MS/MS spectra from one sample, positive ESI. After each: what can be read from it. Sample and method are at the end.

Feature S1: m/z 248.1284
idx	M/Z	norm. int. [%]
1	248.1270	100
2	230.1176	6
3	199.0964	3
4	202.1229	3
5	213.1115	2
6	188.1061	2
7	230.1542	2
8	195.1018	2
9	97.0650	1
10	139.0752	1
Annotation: Ion formula C14H18NO3+; adduct and structure open. Eluted at 3.6 min.
Peak assignments: 97.0650: C6H9O+ | 139.0752: C8H11O2+ | 195.1018: C11H15O3+ (C3H3N lost) | 202.1229: C13H16NO+ (CH2O2 lost) | 230.1176: C14H16NO2+ (H2O lost) | 248.1270: C14H18NO3+ (precursor)

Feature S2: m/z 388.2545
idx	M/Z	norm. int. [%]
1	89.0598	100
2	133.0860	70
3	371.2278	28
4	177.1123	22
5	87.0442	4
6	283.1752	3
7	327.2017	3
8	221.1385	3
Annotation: Octaethylene glycol, OCCOCCOCCOCCOCCOCCOCCOCCO; C16H34O9, [M+NH4]+. No standard was run. Likely class: Organooxygen compounds. Eluted at 3.6 min.
Peak assignments: 87.0442: C4H7O2+ | 89.0598: C4H9O2+ (piece *CCOCCO) | 133.0860: C6H13O3+ (piece *CCOCCOCCO) | 177.1123: C8H17O4+ (piece *CCOCCOCCOCCO) | 371.2278: C16H35O9+ (NH3 lost)
Ranked candidates for C16H34O9 [M+NH4]+: Octaethylene glycol, OCCOCCOCCOCCOCCOCCOCCOCCO (91%) | none of these (9%)

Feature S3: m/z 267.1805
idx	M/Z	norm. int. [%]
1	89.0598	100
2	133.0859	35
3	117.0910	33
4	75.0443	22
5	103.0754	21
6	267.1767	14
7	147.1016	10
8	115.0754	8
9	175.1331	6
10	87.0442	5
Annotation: Ion formula C12H27O6+; adduct and structure open. Eluted at 3.6 min.
Peak assignments: 75.0443: C3H7O2+ | 87.0442: C4H7O2+ | 89.0598: C4H9O2+ | 103.0754: C5H11O2+ | 115.0754: C6H11O2+ | 117.0910: C6H13O2+ | 133.0859: C6H13O3+ | 147.1016: C7H15O3+ | 175.1331: C9H19O3+ (C3H8O3 lost)

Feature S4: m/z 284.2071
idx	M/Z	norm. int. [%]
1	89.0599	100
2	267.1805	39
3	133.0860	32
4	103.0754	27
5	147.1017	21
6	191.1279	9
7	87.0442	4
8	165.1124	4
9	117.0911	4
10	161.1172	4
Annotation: Ion C12H30NO6+, likely [M+NH4]+ of C12H26O6; structure open. Likely class: Organooxygen compounds. Eluted at 3.6 min.
Peak assignments: 87.0442: C4H7O2+ | 89.0599: C4H9O2+ | 103.0754: C5H11O2+ | 133.0860: C6H13O3+ | 147.1017: C7H15O3+ | 191.1279: C9H19O4+ (C3H11NO2 lost) | 267.1805: C12H27O6+ (NH3 lost)
Ranked candidates for C12H26O6 [M+NH4]+: CC(CO)OCC(C)OCCOCCOCCO (in silico) (5%) | CC(O)COC(C)COCCOCCOCCO (in silico) (5%) | COCCOCCOCCOCCOC(C)CO (3%) | none of these (87%)

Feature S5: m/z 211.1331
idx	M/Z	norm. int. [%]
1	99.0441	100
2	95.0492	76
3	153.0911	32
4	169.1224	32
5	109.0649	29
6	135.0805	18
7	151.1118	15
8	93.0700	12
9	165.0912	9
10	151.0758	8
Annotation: Ion formula C12H19O3+; adduct and structure open. Eluted at 3.7 min.
Peak assignments: 93.0700: C7H9+ | 95.0492: C6H7O+ | 99.0441: C5H7O2+ | 109.0649: C7H9O+ | 135.0805: C9H11O+ (C3H8O2 lost) | 151.0758: C9H11O2+ (C3H8O lost) | 151.1118: C10H15O+ (C2H4O2 lost) | 153.0911: C9H13O2+ (C3H6O lost) | 165.0912: C10H13O2+ (C2H6O lost) | 169.1224: C10H17O2+ (C2H2O lost)

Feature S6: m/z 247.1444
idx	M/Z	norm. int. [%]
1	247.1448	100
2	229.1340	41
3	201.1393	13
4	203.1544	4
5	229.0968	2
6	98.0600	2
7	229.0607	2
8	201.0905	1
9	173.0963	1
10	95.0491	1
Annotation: Ion formula C14H19N2O2+; adduct and structure open. Eluted at 3.7 min.
Peak assignments: 98.0600: C5H8NO+ | 201.1393: C13H17N2+ (CH2O2 lost) | 203.1544: C13H19N2+ (CO2 lost) | 229.1340: C14H17N2O+ (H2O lost) | 247.1448: C14H19N2O2+ (precursor)

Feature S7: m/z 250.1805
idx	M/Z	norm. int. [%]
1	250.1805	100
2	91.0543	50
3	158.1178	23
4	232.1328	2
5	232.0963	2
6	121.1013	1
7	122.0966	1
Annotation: Ion C15H24NO2+, likely [M]+ of C15H24NO2; structure open. Eluted at 3.7 min.
Peak assignments: 91.0543: C7H7+ | 158.1178: C8H16NO2+ (C7H8 lost) | 250.1805: C15H24NO2+ (precursor)
Ranked candidates: C[N+](C)(CCCCCC(=O)O)Cc1ccccc1 as [M]+ (in silico) (21%) | 8-(benzylamino)octanoic acid, O=C(O)CCCCCCCNCc1ccccc1 as [M+H]+ (3%) | none of these (76%)

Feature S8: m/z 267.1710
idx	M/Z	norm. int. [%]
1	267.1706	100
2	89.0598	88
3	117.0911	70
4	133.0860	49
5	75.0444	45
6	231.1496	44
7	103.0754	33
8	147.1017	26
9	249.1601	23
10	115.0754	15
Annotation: Ion formula probably C14H23N2O3+. Eluted at 3.7 min.
Peak assignments: 75.0444: C3H7O2+ | 103.0754: C5H11O2+ | 115.0754: C6H11O2+ | 117.0911: C6H13O2+ | 147.1017: C7H15O3+ | 231.1496: C14H19N2O+ (2 H2O lost) | 249.1601: C14H21N2O2+ (H2O lost) | 267.1706: C14H23N2O3+ (precursor)

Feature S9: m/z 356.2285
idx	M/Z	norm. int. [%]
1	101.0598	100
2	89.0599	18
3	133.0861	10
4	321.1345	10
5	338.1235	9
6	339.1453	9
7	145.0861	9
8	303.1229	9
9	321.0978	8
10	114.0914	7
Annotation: Ion C15H34NO8+, likely [M+NH4]+ of C15H30O8; structure open. Eluted at 3.7 min.
Peak assignments: 89.0599: C4H9O2+ | 101.0598: C5H9O2+ | 133.0861: C6H13O3+ | 145.0861: C7H13O3+

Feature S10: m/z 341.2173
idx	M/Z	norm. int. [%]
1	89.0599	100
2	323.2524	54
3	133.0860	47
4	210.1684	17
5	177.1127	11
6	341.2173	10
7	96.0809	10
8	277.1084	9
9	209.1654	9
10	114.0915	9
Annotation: Ion C15H33O8+, likely [M+H]+ of C15H32O8; structure open. Eluted at 3.8 min.
Peak assignments: 89.0599: C4H9O2+ | 133.0860: C6H13O3+ | 177.1127: C8H17O4+ | 341.2173: C15H33O8+ (precursor)
Ranked candidates for C15H32O8 [M+H]+: COCCOCCOCCOCCOCCOCCOCCO (15%) | none of these (85%)

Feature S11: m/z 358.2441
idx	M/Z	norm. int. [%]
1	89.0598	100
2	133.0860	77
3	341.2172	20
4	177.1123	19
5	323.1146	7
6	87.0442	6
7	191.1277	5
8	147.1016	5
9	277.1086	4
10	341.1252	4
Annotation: Ion C15H36NO8+, likely [M+NH4]+ of C15H32O8; structure open. Likely class: Organooxygen compounds. Eluted at 3.8 min.
Peak assignments: 87.0442: C4H7O2+ | 89.0598: C4H9O2+ | 133.0860: C6H13O3+ | 147.1016: C7H15O3+ | 177.1123: C8H17O4+ | 191.1277: C9H19O4+ | 341.2172: C15H33O8+ (NH3 lost)
Ranked candidates for C15H32O8 [M+NH4]+: COCCOCCOCCOCCOCCOCCOCCO (8%) | OCCCOCCOCCOCCOCCOCCOCCO (5%) | none of these (87%)

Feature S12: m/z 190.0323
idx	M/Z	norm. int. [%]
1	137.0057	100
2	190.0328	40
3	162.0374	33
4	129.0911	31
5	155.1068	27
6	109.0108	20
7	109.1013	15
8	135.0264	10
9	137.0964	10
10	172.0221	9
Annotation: Ion formula C10H8NOS+; adduct and structure open. Eluted at 3.8 min.
Peak assignments: 109.0108: C6H5S+ (C4H3NO lost) | 135.0264: C8H7S+ (C2HNO lost) | 137.0057: C7H5OS+ (C3H3N lost) | 162.0374: C9H8NS+ (CO lost) | 172.0221: C10H6NS+ (H2O lost) | 190.0328: C10H8NOS+ (precursor)
Ranked candidates for C10H9NO2S [M+H-H2O]+: 2-(2-cyanoethylsulfanyl)benzoic acid, N#CCCSc1ccccc1C(=O)O (9%) | 2-(1-cyanoethylsulfanyl)benzoic acid, CC(C#N)Sc1ccccc1C(=O)O (3%) | none of these (88%)

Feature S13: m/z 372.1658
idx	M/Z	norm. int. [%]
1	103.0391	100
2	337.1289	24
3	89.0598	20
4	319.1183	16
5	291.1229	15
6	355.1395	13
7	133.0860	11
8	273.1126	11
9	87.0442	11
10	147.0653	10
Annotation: Ion formula C17H26NO8+; adduct and structure open. Eluted at 3.8 min.
Peak assignments: 87.0442: C4H7O2+ | 89.0598: C4H9O2+ | 103.0391: C4H7O3+ | 133.0860: C6H13O3+ | 147.0653: C6H11O4+ | 273.1126: C16H17O4+ (CH9NO4 lost) | 291.1229: C16H19O5+ (CH7NO3 lost) | 319.1183: C17H19O6+ (2 H2O + NH3 lost) | 337.1289: C17H21O7+ (H2O + NH3 lost) | 355.1395: C17H23O8+ (NH3 lost)

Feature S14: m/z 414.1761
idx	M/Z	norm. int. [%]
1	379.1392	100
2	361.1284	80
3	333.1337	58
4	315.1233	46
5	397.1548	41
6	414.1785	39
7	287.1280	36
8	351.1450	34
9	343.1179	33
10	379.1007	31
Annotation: Ion C19H28NO9+, likely [M+NH4]+ of C19H24O9; structure open. Eluted at 3.9 min.
Peak assignments: 287.1280: C17H19O4+ | 315.1233: C18H19O5+ (CH9NO4 lost) | 333.1337: C18H21O6+ (CH7NO3 lost) | 343.1179: C19H19O6+ (H9NO3 lost) | 351.1450: C18H23O7+ (CH5NO2 lost) | 361.1284: C19H21O7+ (2 H2O + NH3 lost) | 379.1392: C19H23O8+ (H2O + NH3 lost) | 414.1785: C19H28NO9+ (precursor)

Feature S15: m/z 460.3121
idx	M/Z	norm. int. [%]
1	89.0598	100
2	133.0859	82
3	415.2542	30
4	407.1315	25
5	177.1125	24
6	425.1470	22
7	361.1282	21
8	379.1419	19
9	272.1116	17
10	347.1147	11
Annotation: Ion C20H46NO10+, likely [M+NH4]+ of C20H42O10; structure open. Likely class: Organooxygen compounds. Eluted at 3.9 min.
Peak assignments: 89.0598: C4H9O2+ | 133.0859: C6H13O3+ | 177.1125: C8H17O4+ | 415.2542: C18H39O10+ (C2H7N lost)

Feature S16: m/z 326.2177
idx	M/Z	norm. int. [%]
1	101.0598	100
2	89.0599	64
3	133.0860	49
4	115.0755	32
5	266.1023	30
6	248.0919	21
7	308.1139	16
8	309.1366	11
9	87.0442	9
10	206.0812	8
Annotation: Ion C14H32NO7+, likely [M+NH4]+ of C14H28O7; structure open. Eluted at 3.9 min.
Peak assignments: 87.0442: C4H7O2+ | 89.0599: C4H9O2+ | 101.0598: C5H9O2+ | 115.0755: C6H11O2+ | 133.0860: C6H13O3+
Ranked candidates for C14H28O7 [M+NH4]+: C=COCCOCCOCCOCCOCCOCCO (16%) | 21-Crown-7, C1COCCOCCOCCOCCOCCOCCO1 (4%) | none of these (80%)

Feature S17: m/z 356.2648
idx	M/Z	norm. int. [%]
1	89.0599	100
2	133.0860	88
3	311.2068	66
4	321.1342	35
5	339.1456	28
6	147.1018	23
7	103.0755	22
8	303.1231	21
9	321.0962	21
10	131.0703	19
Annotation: Ion C16H38NO7+, likely [M+NH4]+ of C16H34O7; structure open. Likely class: Organooxygen compounds. Eluted at 4.0 min.
Peak assignments: 89.0599: C4H9O2+ | 103.0755: C5H11O2+ | 131.0703: C6H11O3+ | 133.0860: C6H13O3+ | 147.1018: C7H15O3+ | 311.2068: C14H31O7+ (C2H7N lost)

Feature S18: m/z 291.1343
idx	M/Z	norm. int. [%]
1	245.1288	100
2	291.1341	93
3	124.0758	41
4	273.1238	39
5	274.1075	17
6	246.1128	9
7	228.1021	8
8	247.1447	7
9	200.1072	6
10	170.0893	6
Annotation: Ion formula C15H19N2O4+; adduct and structure open. Eluted at 4.0 min.
Peak assignments: 124.0758: C7H10NO+ | 200.1072: C13H14NO+ (C2H5NO3 lost) | 228.1021: C14H14NO2+ (CH5NO2 lost) | 245.1288: C14H17N2O2+ (CH2O2 lost) | 246.1128: C14H16NO3+ (CH3NO lost) | 247.1447: C14H19N2O2+ (CO2 lost) | 273.1238: C15H17N2O3+ (H2O lost) | 274.1075: C15H16NO4+ (NH3 lost) | 291.1341: C15H19N2O4+ (precursor)

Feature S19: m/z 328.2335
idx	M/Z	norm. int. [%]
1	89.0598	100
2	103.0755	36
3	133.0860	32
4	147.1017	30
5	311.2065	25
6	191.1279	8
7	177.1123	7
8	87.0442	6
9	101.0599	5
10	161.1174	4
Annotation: Ion C14H34NO7+, likely [M+NH4]+ of C14H30O7; structure open. Likely class: Organooxygen compounds. Eluted at 4.0 min.
Peak assignments: 87.0442: C4H7O2+ | 89.0598: C4H9O2+ | 101.0599: C5H9O2+ | 103.0755: C5H11O2+ | 133.0860: C6H13O3+ | 147.1017: C7H15O3+ | 161.1174: C8H17O3+ | 177.1123: C8H17O4+ | 311.2065: C14H31O7+ (NH3 lost)
Ranked candidates for C14H30O7 [M+NH4]+: OCCCOCCOCCOCCOCCOCCCO (10%) | OCCCOCCCOCCOCCOCCOCCO (in silico) (5%) | CC(O)COC(C)COCCOCCOCCOCCO (in silico) (4%) | none of these (81%)

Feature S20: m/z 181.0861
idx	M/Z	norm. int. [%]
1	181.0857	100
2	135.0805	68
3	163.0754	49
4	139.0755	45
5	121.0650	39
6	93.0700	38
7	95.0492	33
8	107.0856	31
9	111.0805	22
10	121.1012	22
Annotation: Ion formula C10H13O3+; adduct and structure open. Eluted at 4.0 min.
Peak assignments: 93.0700: C7H9+ (C3H4O3 lost) | 95.0492: C6H7O+ (C4H6O2 lost) | 107.0856: C8H11+ (C2H2O3 lost) | 111.0805: C7H11O+ (C3H2O2 lost) | 121.0650: C8H9O+ (C2H4O2 lost) | 135.0805: C9H11O+ (CH2O2 lost) | 139.0755: C8H11O2+ (C2H2O lost) | 163.0754: C10H11O2+ (H2O lost) | 181.0857: C10H13O3+ (precursor)

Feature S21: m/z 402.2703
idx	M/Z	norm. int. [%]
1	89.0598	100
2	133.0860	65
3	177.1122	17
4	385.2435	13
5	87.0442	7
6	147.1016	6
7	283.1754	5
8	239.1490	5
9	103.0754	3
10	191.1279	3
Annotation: Ion C17H40NO9+, likely [M+NH4]+ of C17H36O9; structure open. Likely class: Organooxygen compounds. Eluted at 4.0 min.
Peak assignments: 87.0442: C4H7O2+ | 89.0598: C4H9O2+ | 133.0860: C6H13O3+ | 147.1016: C7H15O3+ | 177.1122: C8H17O4+ | 239.1490: C10H23O6+ | 283.1754: C12H27O7+ | 385.2435: C17H37O9+ (NH3 lost)

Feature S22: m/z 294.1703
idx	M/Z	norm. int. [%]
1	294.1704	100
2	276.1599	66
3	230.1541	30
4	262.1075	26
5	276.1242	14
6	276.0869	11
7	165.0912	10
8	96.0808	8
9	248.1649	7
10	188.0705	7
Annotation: Ion formula C16H24NO4+; adduct and structure open. Eluted at 4.0 min.
Peak assignments: 96.0808: C6H10N+ | 165.0912: C10H13O2+ | 230.1541: C15H20NO+ (CH2O2 + H2O lost) | 248.1649: C15H22NO2+ (CH2O2 lost) | 276.1599: C16H22NO3+ (H2O lost) | 294.1704: C16H24NO4+ (precursor)

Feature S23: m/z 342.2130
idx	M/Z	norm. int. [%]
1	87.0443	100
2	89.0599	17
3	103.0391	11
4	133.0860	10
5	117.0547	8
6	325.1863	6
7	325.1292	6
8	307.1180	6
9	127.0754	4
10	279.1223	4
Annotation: Ion C14H32NO8+, likely [M+NH4]+ of C14H28O8; structure open. Eluted at 4.1 min.
Peak assignments: 87.0443: C4H7O2+ | 89.0599: C4H9O2+ | 103.0391: C4H7O3+ | 117.0547: C5H9O3+ | 133.0860: C6H13O3+ | 325.1863: C14H29O8+ (NH3 lost)

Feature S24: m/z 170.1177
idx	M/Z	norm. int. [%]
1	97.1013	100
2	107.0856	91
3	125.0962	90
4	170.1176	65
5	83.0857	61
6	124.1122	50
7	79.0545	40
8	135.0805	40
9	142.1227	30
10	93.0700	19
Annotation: Ion formula C9H16NO2+; adduct and structure open. Eluted at 4.1 min.
Peak assignments: 79.0545: C6H7+ (C3H9NO2 lost) | 83.0857: C6H11+ (C3H5NO2 lost) | 93.0700: C7H9+ (C2H7NO2 lost) | 97.1013: C7H13+ (C2H3NO2 lost) | 107.0856: C8H11+ (CH5NO2 lost) | 124.1122: C8H14N+ (CH2O2 lost) | 125.0962: C8H13O+ (CH3NO lost) | 135.0805: C9H11O+ (H2O + NH3 lost) | 142.1227: C8H16NO+ (CO lost) | 170.1176: C9H16NO2+ (precursor)

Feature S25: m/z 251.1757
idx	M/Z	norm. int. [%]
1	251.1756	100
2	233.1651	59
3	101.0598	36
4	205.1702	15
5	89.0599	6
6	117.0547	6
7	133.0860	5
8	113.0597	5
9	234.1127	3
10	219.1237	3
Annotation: Ion C14H23N2O2+, likely [M+H]+ of C14H22N2O2; structure open. Eluted at 4.1 min.
Peak assignments: 101.0598: C5H9O2+ | 113.0597: C6H9O2+ | 205.1702: C13H21N2+ (CH2O2 lost) | 233.1651: C14H21N2O+ (H2O lost) | 251.1756: C14H23N2O2+ (precursor)

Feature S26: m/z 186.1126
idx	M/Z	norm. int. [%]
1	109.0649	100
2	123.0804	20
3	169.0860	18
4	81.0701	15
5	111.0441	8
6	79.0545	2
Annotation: Ion formula C9H16NO3+; adduct and structure open. Eluted at 4.1 min.
Peak assignments: 81.0701: C6H9+ | 109.0649: C7H9O+ (C2H7NO2 lost) | 111.0441: C6H7O2+ (C3H9NO lost) | 123.0804: C8H11O+ (CH5NO2 lost) | 169.0860: C9H13O3+ (NH3 lost)

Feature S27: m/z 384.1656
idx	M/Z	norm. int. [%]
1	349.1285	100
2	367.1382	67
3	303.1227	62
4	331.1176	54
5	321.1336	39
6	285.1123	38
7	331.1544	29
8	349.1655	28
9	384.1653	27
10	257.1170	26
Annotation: Ion formula C18H26NO8+; adduct and structure open. Eluted at 4.2 min.
Peak assignments: 257.1170: C16H17O3+ | 285.1123: C17H17O4+ (CH9NO4 lost) | 303.1227: C17H19O5+ (CH7NO3 lost) | 321.1336: C17H21O6+ (CH5NO2 lost) | 331.1176: C18H19O6+ (2 H2O + NH3 lost) | 349.1285: C18H21O7+ (H2O + NH3 lost) | 367.1382: C18H23O8+ (NH3 lost) | 384.1653: C18H26NO8+ (precursor)

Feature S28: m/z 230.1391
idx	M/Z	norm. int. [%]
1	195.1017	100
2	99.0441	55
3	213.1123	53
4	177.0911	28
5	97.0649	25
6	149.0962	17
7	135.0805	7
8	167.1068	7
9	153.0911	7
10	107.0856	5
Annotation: Ion formula C11H20NO4+; adduct and structure open. Likely class: Lactones. Eluted at 4.2 min.
Peak assignments: 97.0649: C6H9O+ | 99.0441: C5H7O2+ | 107.0856: C8H11+ | 135.0805: C9H11O+ (C2H9NO3 lost) | 149.0962: C10H13O+ (CH7NO3 lost) | 153.0911: C9H13O2+ (C2H7NO2 lost) | 167.1068: C10H15O2+ (CH5NO2 lost) | 177.0911: C11H13O2+ (2 H2O + NH3 lost) | 195.1017: C11H15O3+ (H2O + NH3 lost) | 213.1123: C11H17O4+ (NH3 lost)

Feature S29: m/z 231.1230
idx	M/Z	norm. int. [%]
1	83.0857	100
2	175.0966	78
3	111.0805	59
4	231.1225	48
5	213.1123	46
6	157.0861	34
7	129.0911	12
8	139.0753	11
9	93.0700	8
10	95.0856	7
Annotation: Ion formula C11H19O5+; adduct and structure open. Eluted at 4.2 min.
Peak assignments: 83.0857: C6H11+ | 93.0700: C7H9+ | 95.0856: C7H11+ | 111.0805: C7H11O+ | 129.0911: C7H13O2+ | 139.0753: C8H11O2+ (C3H8O3 lost) | 157.0861: C8H13O3+ (C3H6O2 lost) | 175.0966: C8H15O4+ (C3H4O lost) | 213.1123: C11H17O4+ (H2O lost) | 231.1225: C11H19O5+ (precursor)
Ranked candidates for C11H18O5 [M+H]+: 8-(oxiran-2-ylmethoxy)-8-oxooctanoic acid, O=C(O)CCCCCCC(=O)OCC1CO1 (24%) | O=C1CCCCCCC(=O)OC(CO)CO1 (in silico) (3%) | none of these (73%)

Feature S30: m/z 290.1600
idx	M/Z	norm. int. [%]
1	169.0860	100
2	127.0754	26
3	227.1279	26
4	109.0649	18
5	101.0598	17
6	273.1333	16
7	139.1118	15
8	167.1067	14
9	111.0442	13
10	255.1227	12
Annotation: Ion C13H24NO6+, likely [M+NH4]+ of C13H20O6; structure open. Eluted at 4.2 min.
Peak assignments: 101.0598: C5H9O2+ | 109.0649: C7H9O+ | 111.0442: C6H7O2+ | 127.0754: C7H11O2+ | 139.1118: C9H15O+ | 167.1067: C10H15O2+ | 169.0860: C9H13O3+ | 227.1279: C12H19O4+ (CH5NO2 lost) | 255.1227: C13H19O5+ (H2O + NH3 lost) | 273.1333: C13H21O6+ (NH3 lost)
Ranked candidates for C13H20O6 [M+NH4]+: 6,8-dioxotridecanedioic acid, O=C(O)CCCCC(=O)CC(=O)CCCCC(=O)O (5%) | CCC1CC(=O)OC(C)CC(=O)OC(C)CC(=O)O1 (3%) | CC(C)(CC(=O)CC(=O)CC(C)(C)C(=O)O)C(=O)O (in silico) (3%) | none of these (89%)

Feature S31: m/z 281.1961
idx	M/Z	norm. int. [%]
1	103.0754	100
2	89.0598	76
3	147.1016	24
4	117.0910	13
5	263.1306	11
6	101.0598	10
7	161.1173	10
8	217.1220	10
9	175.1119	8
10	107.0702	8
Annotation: Ion C13H29O6+, likely [M+H]+ of C13H28O6; structure open. Likely class: Organooxygen compounds. Eluted at 4.2 min.
Peak assignments: 89.0598: C4H9O2+ | 101.0598: C5H9O2+ | 103.0754: C5H11O2+ | 107.0702: C4H11O3+ | 117.0910: C6H13O2+ | 147.1016: C7H15O3+ | 161.1173: C8H17O3+

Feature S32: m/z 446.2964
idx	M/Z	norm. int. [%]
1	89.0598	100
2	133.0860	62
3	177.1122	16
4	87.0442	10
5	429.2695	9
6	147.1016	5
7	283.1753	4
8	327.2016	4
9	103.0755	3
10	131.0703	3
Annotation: Ion C19H44NO10+, likely [M+NH4]+ of C19H40O10; structure open. Likely class: Organooxygen compounds. Eluted at 4.3 min.
Peak assignments: 87.0442: C4H7O2+ | 89.0598: C4H9O2+ | 133.0860: C6H13O3+ | 147.1016: C7H15O3+ | 177.1122: C8H17O4+ | 283.1753: C12H27O7+ | 429.2695: C19H41O10+ (NH3 lost)
Ranked candidates for C19H40O10 [M+NH4]+: CC(O)COCCOCCOCCOCCOCCOCCOCCOCCO (27%) | CC(CO)OCCOCCOCCOCCOCCOCCOCCOCCO (in silico) (9%) | nonaethylene glycol monomethyl ether, COCCOCCOCCOCCOCCOCCOCCOCCOCCO (7%) | OCCCOCCOCCOCCOCCOCCOCCOCCOCCO (in silico) (4%) | none of these (53%)

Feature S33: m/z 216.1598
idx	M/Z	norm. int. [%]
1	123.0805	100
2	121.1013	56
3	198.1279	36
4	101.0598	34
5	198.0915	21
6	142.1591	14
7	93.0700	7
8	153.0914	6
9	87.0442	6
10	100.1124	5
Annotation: Ion C11H22NO3+, likely [M+NH4]+ of C11H18O3; structure open. Eluted at 4.3 min.
Peak assignments: 87.0442: C4H7O2+ | 93.0700: C7H9+ | 101.0598: C5H9O2+ | 121.1013: C9H13+ (C2H9NO3 lost) | 123.0805: C8H11O+ (C3H11NO2 lost) | 153.0914: C9H13O2+ (C2H9NO lost)
Ranked candidates for C11H18O3 [M+NH4]+: undecane-2,5,10-trione, CC(=O)CCCCC(=O)CCC(C)=O (5%) | undecane-2,6,10-trione, CC(=O)CCCC(=O)CCCC(C)=O (5%) | 5-acetylnonane-2,8-dione, CC(=O)CCC(CCC(C)=O)C(C)=O (4%) | none of these (86%)

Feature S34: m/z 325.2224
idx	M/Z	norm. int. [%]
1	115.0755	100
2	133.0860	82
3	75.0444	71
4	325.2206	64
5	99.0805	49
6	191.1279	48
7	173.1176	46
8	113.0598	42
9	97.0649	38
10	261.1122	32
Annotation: Ion C15H33O7+, likely [M+H]+ of C15H32O7; structure open. Eluted at 4.3 min.
Peak assignments: 75.0444: C3H7O2+ | 97.0649: C6H9O+ | 99.0805: C6H11O+ | 113.0598: C6H9O2+ | 115.0755: C6H11O2+ | 133.0860: C6H13O3+ | 173.1176: C9H17O3+ | 191.1279: C9H19O4+ | 325.2206: C15H33O7+ (precursor)

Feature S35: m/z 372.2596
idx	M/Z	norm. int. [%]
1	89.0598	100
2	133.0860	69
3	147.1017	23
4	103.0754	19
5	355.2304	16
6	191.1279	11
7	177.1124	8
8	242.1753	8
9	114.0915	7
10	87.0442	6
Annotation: Ion C16H38NO8+, likely [M+NH4]+ of C16H34O8; structure open. Likely class: Organooxygen compounds. Eluted at 4.3 min.
Peak assignments: 87.0442: C4H7O2+ | 89.0598: C4H9O2+ | 103.0754: C5H11O2+ | 133.0860: C6H13O3+ | 147.1017: C7H15O3+ | 177.1124: C8H17O4+ | 191.1279: C9H19O4+ | 242.1753: C13H24NO3+
Ranked candidates for C16H34O8 [M+NH4]+: COCCOCCOCCOCCOCCOCCOCCOC (8%) | CC(O)COC(C)COCCOCCOCCOCCOCCO (in silico) (6%) | OCCCOCCOCCOCCOCCOCCOCCCO (4%) | none of these (82%)

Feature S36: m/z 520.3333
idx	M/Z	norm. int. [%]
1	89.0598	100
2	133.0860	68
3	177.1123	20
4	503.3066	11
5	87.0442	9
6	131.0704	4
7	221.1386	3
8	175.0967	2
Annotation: [M+NH4]+, C22H46O12, O(CCOCCOCCOCCO)CCOCCOCCOCCOCCOCCOCCO, undecaethylene glycol [level 2] A positional isomer or stereoisomer could give the same spectrum. Belongs to Organic oxygen compounds > Organooxygen compounds. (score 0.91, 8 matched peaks). Eluted at 4.3 min.
Peak assignments: 87.0442: C4H7O2+ | 89.0598: C4H9O2+ (piece *CCOCCO) | 131.0704: C6H11O3+ | 133.0860: C6H13O3+ (piece *CCOCCOCCO) | 175.0967: C8H15O4+ | 177.1123: C8H17O4+ (piece *CCOCCOCCOCCO) | 221.1386: C10H21O5+ (piece *CCOCCOCCOCCOCCO) | 503.3066: C22H47O12+ (NH3 lost)

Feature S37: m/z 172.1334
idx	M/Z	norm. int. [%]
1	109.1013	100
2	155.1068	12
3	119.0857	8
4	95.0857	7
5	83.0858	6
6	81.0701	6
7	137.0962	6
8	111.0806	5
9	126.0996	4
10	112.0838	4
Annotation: Ion C9H18NO2+, likely [M+NH4]+ of C9H14O2; structure open. Eluted at 4.3 min.
Peak assignments: 81.0701: C6H9+ (C3H9NO2 lost) | 83.0858: C6H11+ (C3H7NO2 lost) | 95.0857: C7H11+ (C2H7NO2 lost) | 109.1013: C8H13+ (CH5NO2 lost) | 111.0806: C7H11O+ (C2H7NO lost) | 119.0857: C9H11+ (2 H2O + NH3 lost) | 137.0962: C9H13O+ (H2O + NH3 lost) | 155.1068: C9H15O2+ (NH3 lost)

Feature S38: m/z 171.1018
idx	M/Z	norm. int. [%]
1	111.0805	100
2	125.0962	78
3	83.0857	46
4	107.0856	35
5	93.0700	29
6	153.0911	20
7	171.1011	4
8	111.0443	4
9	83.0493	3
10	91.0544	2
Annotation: Ion formula C9H15O3+; adduct and structure open. Likely class: Lactones. Eluted at 4.3 min.
Peak assignments: 83.0857: C6H11+ (C3H4O3 lost) | 93.0700: C7H9+ (C2H6O3 lost) | 107.0856: C8H11+ (CH2O2 + H2O lost) | 111.0805: C7H11O+ (C2H4O2 lost) | 125.0962: C8H13O+ (CH2O2 lost) | 153.0911: C9H13O2+ (H2O lost) | 171.1011: C9H15O3+ (precursor)

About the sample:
Source given for the study: environmental samples
MS platform: Q Exactive
Study design: Non-targeted metabolomics of dissolved organic matter extracted from coral reef seawater in Curacao. The runs are environmental samples with blanks and a pooled QC, and no experimental groups are defined.
Preparation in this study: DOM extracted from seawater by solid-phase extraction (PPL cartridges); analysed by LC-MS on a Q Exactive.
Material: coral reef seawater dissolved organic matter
Setting: coral reef
Extract: solid-phase extraction (PPL)
Method: Q Exactive LC-MS
Project: DOM - Curacao Coral Reef
MassIVE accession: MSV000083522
